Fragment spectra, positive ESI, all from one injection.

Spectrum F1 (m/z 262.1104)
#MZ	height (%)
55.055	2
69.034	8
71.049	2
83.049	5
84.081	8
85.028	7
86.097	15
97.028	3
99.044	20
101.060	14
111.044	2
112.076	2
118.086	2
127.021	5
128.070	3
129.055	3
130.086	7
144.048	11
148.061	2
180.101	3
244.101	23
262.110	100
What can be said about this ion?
Ion formula probably C11H20NO4S+. It comes off at 0.4 min.

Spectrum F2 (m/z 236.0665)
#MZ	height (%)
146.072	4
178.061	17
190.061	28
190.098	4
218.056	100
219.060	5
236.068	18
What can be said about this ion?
Ion C10H10N3O4+, likely [M+H]+ of C10H9N3O4; structure open. It comes off at 0.5 min.

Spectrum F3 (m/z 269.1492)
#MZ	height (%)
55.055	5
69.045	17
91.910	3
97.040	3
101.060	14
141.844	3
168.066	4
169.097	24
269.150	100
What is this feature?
Ion formula probably C13H21N2O4+. Another ion of the same compound would help confirm this. It comes off at 0.5 min.

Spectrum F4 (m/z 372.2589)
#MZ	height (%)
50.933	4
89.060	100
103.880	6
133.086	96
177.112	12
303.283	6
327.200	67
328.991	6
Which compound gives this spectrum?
Ion C16H38NO8+, likely [M+NH4]+ of C16H34O8; structure open. Likely class: Organooxygen compounds. It comes off at 2.2 min.
Structure candidates for C16H34O8 [M+NH4]+, most likely first: CCOCCOCCOCCOCCOCCOCCOCCO (0.20); none of these (0.80)

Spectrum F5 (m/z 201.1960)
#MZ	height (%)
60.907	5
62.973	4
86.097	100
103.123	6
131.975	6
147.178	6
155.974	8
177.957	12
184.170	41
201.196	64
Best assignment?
Fragments: 184.170 C11H22NO+, 103.123 C5H15N2+, 86.097 C5H12N+. Ion C11H25N2O+, likely [M+H]+ of C11H24N2O; structure open. It comes off at 2.3 min.

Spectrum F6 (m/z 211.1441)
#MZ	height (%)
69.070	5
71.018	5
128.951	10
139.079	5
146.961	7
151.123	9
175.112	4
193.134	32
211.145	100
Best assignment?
Ion C11H19N2O2+, likely [M+H]+ of C11H18N2O2; structure open. It comes off at 2.3 min.

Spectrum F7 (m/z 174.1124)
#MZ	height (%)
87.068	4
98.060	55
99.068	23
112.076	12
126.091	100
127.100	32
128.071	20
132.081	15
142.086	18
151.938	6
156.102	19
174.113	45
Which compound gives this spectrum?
Ion C8H16NO3+, likely [M+H]+ of C8H15NO3; structure open. It comes off at 2.5 min.

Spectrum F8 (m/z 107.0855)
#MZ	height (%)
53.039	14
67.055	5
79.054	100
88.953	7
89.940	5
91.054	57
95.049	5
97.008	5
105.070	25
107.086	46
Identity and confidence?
Ion formula C8H11+; adduct and structure open. It comes off at 2.6 min.

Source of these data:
Organism: Rattus norvegicus
Instrument: Q Exactive
Preparation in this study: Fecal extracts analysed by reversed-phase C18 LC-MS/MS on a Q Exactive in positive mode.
Run details: treatment: prebiotic diet; material: feces; setting: chronic disruption of rhythms
Dataset: ONR Primary - Rat - fecal
Keywords: ONR, Stool, metabolomics, sleep, GNPS
